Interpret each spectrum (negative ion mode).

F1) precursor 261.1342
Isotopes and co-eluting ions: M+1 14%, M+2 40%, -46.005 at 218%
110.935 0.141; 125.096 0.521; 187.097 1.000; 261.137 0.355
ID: Composition C12H21O6-; not identified further. Eluted at 20.4 min. CE 25.
Annotated peaks: 187.097 C9H15O4- (C3H6O2 lost) | 261.137 C12H21O6- (precursor)

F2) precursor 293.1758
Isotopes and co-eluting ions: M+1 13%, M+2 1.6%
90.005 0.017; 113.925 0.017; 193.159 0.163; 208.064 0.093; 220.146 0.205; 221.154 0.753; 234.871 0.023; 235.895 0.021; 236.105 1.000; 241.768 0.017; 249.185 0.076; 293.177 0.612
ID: Composition C17H25O4-; not identified further. Eluted at 20.4 min. CE 25.
Annotated peaks: 193.159 C13H21O- | 220.146 C14H20O2-• | 221.154 C14H21O2- (C3H4O2 lost) | 236.105 C13H16O4-• | 249.185 C16H25O2- (CO2 lost) | 293.177 C17H25O4- (precursor)

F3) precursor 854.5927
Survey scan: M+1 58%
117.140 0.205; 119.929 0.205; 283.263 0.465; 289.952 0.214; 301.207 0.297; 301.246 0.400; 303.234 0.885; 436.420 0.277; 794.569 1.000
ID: phosphatidylcholine; PC 18:0_20:4; C46H84NO8P; [M+HCOO]-. Eluted at 20.4 min. CE 25.
Annotated peaks: 283.263 C18H35O2- | 303.234 C20H31O2- | 794.569 C45H81NO8P- (C2H4O2 lost)

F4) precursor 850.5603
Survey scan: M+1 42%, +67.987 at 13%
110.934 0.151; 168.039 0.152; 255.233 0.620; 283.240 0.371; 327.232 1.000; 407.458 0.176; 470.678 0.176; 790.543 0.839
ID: phosphatidylcholine; PC 16:0_22:6; C46H80NO8P; [M+HCOO]-. Eluted at 20.5 min. CE 25.
Annotated peaks: 255.233 C16H31O2- | 327.232 C22H31O2-

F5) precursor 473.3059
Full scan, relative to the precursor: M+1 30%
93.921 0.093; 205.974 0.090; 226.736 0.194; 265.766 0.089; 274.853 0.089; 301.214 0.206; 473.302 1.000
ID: No annotation. Eluted at 20.5 min. CE 25.

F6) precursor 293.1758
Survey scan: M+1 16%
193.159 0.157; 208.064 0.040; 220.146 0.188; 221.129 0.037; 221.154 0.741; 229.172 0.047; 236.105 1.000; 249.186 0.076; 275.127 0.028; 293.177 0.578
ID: Composition C17H25O4-; not identified further. Eluted at 20.5 min. CE 25.
Annotated peaks: 193.159 C13H21O- | 220.146 C14H20O2-• | 221.154 C14H21O2- (C3H4O2 lost) | 236.105 C13H16O4-• | 249.186 C16H25O2- (CO2 lost) | 293.177 C17H25O4- (precursor)

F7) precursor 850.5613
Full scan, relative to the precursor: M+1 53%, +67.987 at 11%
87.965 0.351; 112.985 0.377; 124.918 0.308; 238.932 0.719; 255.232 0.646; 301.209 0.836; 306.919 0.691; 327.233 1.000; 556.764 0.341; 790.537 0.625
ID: phosphatidylcholine; PC 16:0_22:6; C46H80NO8P; [M+HCOO]-. Eluted at 20.6 min. CE 25.
Annotated peaks: 255.232 C16H31O2- | 327.233 C22H31O2- | 790.537 C45H77NO8P- (C2H4O2 lost)

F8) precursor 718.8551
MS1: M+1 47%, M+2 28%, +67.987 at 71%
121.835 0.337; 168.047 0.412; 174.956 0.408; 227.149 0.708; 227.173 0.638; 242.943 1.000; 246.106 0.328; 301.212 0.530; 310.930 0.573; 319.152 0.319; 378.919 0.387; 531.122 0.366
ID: Unassigned. Eluted at 20.6 min. CE 25.

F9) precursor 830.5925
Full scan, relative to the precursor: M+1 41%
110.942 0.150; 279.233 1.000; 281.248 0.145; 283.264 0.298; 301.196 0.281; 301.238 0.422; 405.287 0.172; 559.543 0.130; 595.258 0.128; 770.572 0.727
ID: Fragments are those of a phosphatidylcholine. Mass fits PC 36:2, C44H84NO8P, as [M+HCOO]-. Eluted at 20.7 min. CE 25.
Annotated peaks: 279.233 C18H31O2- | 281.248 C18H33O2- | 283.264 C18H35O2- | 301.196 C23H25- | 301.238 C17H33O4- | 770.572 C43H81NO8P- (C2H4O2 lost)

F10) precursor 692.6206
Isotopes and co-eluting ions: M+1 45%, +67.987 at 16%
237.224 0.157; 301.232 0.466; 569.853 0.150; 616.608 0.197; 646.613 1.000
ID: Composition C43H82NO5-; not identified further. Likely class: Sphingolipids. Eluted at 20.7 min. CE 25.
Annotated peaks: 646.613 C42H80NO3- (CH2O2 lost)

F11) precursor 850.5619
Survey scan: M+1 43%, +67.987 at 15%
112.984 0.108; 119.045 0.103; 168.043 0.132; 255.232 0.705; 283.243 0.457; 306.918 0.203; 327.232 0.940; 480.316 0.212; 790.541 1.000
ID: Level 3: PC 16:0_22:6 | C46H80NO8P | [M+HCOO]-. Eluted at 20.7 min. CE 25.
Annotated peaks: 168.043 C4H11NO4P- | 255.232 C16H31O2- | 283.243 C21H31- | 327.232 C22H31O2-

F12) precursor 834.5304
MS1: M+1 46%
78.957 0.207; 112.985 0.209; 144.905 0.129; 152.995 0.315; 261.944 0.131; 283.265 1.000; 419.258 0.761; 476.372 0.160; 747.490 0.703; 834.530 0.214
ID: Likely formula C46H78NO10P ([M-H]-, ion C46H77NO10P-). Eluted at 20.7 min. CE 25.
Annotated peaks: 152.995 C3H6O5P- | 283.265 C18H35O2- | 419.258 C28H35O3- | 834.530 C46H77NO10P- (precursor)

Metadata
Organism or sample type: Mus musculus
MS platform: Thermo Q Exactive Plus Orbitrap
Preparation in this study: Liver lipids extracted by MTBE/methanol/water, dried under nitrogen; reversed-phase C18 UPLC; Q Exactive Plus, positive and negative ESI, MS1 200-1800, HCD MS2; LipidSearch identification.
This injection: method: negative mode, reversed phase C18; material: liver; genotype: wild type; treatment: 24 h fasting then N-acetylcysteine; time: 3 h NAC
Title: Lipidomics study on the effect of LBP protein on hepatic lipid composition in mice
